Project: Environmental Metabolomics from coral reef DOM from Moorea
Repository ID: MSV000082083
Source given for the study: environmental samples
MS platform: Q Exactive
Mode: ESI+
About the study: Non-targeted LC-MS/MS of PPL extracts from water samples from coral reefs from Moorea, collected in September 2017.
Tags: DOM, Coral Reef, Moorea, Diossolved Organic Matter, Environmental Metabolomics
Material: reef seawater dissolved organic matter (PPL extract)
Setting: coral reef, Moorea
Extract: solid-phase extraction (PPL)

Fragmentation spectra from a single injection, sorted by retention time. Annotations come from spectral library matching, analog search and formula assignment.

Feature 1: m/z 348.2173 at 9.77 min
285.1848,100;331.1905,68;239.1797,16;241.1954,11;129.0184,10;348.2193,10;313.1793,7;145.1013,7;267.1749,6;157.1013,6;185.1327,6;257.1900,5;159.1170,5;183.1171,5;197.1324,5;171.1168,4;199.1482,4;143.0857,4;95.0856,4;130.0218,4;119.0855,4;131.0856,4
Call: Fragments: 331.1905 C20H27O4+, 313.1793 C20H25O3+, 285.1848 C19H25O2+, 241.1954 C18H25+, 239.1797 C18H23+, 129.0184 C5H5O4+. Likely formula C20H26O4 ([M+NH4]+, ion C20H30NO4+). Confidence 0.99.

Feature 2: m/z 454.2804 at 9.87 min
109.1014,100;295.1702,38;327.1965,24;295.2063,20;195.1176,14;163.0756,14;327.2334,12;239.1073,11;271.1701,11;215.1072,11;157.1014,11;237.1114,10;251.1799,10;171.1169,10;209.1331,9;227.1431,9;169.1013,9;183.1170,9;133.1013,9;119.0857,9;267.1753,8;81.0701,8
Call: Peaks explained: 327.1965 C21H27O3+, 295.2063 C21H27O+, 109.1014 C8H13+. Likely formula C24H36O7 ([M+NH4]+, ion C24H40NO7+). Confidence 0.98.

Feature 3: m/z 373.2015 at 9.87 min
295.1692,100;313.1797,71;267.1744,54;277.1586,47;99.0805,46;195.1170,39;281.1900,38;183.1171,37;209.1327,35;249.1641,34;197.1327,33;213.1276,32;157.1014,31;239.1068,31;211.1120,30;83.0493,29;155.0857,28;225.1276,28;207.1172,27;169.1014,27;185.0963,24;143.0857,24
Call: Fragment formulas: 313.1797 C20H25O3+, 295.1692 C20H23O2+. The ion is C22H29O5+. Confidence 1.00.

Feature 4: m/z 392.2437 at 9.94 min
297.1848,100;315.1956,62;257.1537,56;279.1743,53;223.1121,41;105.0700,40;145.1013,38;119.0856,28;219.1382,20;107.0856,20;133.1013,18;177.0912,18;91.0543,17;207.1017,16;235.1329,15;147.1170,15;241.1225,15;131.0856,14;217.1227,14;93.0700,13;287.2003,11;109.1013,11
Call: Fragment formulas: 315.1956 C20H27O3+, 297.1848 C20H25O2+. The ion is C22H34NO5+. Confidence 1.00.

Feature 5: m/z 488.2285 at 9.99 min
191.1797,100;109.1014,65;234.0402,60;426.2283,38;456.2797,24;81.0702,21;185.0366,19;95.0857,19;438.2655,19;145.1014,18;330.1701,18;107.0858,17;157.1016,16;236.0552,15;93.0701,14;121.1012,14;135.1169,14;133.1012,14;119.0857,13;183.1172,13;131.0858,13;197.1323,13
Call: Peaks explained: 426.2283 C25H32NO5+, 234.0402 C11H8NO5+, 191.1797 C14H23+, 109.1014 C8H13+, 95.0857 C7H11+, 81.0702 C6H9+. The ion is C26H34NO8+. Confidence 0.97.

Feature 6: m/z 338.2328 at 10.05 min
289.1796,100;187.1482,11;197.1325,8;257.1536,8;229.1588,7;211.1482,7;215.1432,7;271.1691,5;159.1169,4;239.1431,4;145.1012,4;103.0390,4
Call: Peaks explained: 289.1796 C18H25O3+, 187.1482 C14H19+. Likely formula C19H28O4 ([M+NH4]+, ion C19H32NO4+). Confidence 0.99.

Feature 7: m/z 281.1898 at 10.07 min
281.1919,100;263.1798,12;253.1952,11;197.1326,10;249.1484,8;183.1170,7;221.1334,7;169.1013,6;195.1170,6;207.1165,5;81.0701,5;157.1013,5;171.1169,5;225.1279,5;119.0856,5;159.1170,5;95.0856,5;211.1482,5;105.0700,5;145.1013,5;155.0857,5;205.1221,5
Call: Peaks explained: 263.1798 C20H23+, 253.1952 C19H25+, 197.1326 C15H17+, 183.1170 C14H15+. The ion is C20H25O+. Confidence 1.00.

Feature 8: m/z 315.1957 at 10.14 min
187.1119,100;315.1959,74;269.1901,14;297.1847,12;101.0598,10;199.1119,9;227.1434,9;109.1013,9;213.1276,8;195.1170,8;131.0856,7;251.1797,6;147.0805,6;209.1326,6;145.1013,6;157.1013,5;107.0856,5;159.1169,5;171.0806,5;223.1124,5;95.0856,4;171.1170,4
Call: The precursor loses CH2O2 (formic acid (or H2O + CO)) to 269.1901, C4H8O2 (C4H8O2) to 227.1434. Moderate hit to 1,4a-dimethyl-9-oxo-7-propan-2-yl-3,4,10,10a-tetrahydro-2H-phenanthrene-1-carboxylic acid, CC(C)c1ccc2c(c1)C(=O)CC1C(C)(C(=O)O)CCCC21C; C20H26O3 as [M+H]+. The formula is firmer than the structure. (Lipids and lipid-like molecules / Prenol lipids)

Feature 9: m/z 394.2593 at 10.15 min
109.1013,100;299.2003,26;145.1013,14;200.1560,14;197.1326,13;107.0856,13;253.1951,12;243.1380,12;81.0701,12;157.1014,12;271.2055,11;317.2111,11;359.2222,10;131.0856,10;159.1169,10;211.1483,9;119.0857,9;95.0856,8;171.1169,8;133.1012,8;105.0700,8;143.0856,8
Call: Fragment formulas: 299.2003 C20H27O2+, 253.1951 C19H25+, 197.1326 C15H17+, 109.1013 C8H13+, 107.0856 C8H11+, 81.0701 C6H9+. Likely formula C22H32O5 ([M+NH4]+, ion C22H36NO5+). Confidence 0.99.

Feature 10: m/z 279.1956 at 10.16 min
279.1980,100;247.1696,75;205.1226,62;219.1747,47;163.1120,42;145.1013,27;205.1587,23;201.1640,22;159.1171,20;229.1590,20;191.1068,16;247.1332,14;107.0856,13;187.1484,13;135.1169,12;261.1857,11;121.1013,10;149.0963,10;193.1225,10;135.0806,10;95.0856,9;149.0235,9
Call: Unknown.

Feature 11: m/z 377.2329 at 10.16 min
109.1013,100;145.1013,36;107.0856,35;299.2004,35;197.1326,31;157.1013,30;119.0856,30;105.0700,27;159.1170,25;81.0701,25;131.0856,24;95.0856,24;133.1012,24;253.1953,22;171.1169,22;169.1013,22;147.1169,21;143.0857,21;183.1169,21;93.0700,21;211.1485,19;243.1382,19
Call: Main product ions: 109.1013 C8H13+, 107.0856 C8H11+. Level 3: related to the [M+H-H2O]+ ion of flexicanlin A, C=C1C(=O)C23C(O)CC4C(C)(C)CCCC4(COC(C)=O)C2C(O)CC1C3O, with +H2 (+2.0157 Da). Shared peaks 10, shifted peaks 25. That gives C22H33O5+. The formula is firmer than the structure.

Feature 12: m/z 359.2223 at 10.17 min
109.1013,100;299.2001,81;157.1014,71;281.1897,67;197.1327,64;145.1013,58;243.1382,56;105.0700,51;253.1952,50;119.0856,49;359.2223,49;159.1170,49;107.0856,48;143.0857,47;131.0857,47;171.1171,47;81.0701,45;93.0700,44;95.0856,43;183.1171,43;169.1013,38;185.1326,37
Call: Fragments: 299.2001 C20H27O2+, 157.1014 C12H13+, 109.1013 C8H13+. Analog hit: 7-hydroxy-1,4a-dimethyl-9-oxo-7-propan-2-yl-2,3,4,4b,5,6,10,10a-octahydrophenanthrene-1-carboxylic acid | CC(C)C1(O)C=C2C(=O)CC3C(C)(C(=O)O)CCCC3(C)C2CC1 | [M+H-H2O]+ | delta +42.0106 | +C2H2O. (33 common, 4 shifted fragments) That gives C22H31O4+. Treat the relationship as a lead only.

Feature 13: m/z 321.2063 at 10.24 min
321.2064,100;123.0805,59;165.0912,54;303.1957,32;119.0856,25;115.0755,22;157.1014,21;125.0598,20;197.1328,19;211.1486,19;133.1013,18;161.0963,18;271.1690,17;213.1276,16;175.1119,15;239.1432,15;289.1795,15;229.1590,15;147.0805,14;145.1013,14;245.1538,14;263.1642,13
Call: The ion is C19H29O4+. Confidence 1.00.

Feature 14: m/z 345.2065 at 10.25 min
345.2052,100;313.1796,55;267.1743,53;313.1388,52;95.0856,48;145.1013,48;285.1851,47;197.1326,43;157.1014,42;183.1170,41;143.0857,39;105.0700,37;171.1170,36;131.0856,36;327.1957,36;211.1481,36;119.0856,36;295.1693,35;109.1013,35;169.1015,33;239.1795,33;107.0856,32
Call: The ion is C21H29O4+. Confidence 1.00.

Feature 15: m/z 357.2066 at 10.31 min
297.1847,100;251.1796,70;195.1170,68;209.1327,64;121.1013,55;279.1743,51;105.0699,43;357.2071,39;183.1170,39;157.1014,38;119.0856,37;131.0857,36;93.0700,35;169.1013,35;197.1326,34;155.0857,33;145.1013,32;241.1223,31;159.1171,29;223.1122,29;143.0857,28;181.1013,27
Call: Assigned ions: 297.1847 C20H25O2+, 279.1743 C20H23O+, 251.1796 C19H23+, 209.1327 C16H17+, 195.1170 C15H15+, 121.1013 C9H13+. The ion is C22H29O4+. Confidence 1.00.

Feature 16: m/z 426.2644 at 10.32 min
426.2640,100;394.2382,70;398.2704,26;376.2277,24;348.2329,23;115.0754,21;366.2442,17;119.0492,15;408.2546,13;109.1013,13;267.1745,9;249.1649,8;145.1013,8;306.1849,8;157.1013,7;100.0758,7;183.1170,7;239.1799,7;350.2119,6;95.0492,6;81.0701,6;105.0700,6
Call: Main product ions: 398.2704 C25H36NO3+, 394.2382 C25H32NO3+, 376.2277 C25H30NO2+, 348.2329 C24H30NO+. The ion is C26H36NO4+. Confidence 1.00.

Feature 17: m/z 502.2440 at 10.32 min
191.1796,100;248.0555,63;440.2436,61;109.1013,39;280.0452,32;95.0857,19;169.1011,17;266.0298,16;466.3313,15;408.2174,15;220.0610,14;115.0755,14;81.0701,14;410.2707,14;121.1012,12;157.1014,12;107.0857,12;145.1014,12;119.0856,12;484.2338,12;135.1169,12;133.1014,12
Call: Main product ions: 440.2436 C26H34NO5+, 248.0555 C12H10NO5+, 191.1796 C14H23+. The ion is C27H36NO8+. Confidence 0.97.

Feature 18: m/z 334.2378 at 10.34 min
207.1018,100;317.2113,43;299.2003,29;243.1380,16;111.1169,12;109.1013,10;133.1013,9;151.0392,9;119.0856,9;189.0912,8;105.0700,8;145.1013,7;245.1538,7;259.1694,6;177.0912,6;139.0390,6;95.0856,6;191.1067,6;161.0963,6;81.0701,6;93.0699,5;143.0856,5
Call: Peaks explained: 317.2113 C20H29O3+, 299.2003 C20H27O2+, 207.1018 C12H15O3+, 133.1013 C10H13+, 111.1169 C8H15+, 109.1013 C8H13+. The ion is C20H32NO3+. Confidence 1.00.

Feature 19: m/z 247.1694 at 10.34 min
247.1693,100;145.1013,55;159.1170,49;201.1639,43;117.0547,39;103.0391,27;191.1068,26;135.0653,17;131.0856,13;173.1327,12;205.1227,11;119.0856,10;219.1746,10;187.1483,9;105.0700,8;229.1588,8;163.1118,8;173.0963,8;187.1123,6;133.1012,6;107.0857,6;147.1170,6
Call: Fragment formulas: 201.1639 C15H21+, 191.1068 C12H15O2+, 173.1327 C13H17+, 159.1170 C12H15+. The ion is C16H23O2+. Confidence 1.00.

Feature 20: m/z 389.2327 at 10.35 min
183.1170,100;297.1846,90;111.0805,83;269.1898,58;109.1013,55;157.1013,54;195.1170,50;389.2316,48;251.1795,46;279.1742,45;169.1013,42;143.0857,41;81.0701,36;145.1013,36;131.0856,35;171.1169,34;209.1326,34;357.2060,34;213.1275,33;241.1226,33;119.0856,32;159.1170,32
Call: Main product ions: 297.1846 C20H25O2+, 269.1898 C19H25O+, 183.1170 C14H15+, 111.0805 C7H11O+. The ion is C23H33O5+. Likely class: Prenol lipids. Confidence 1.00.
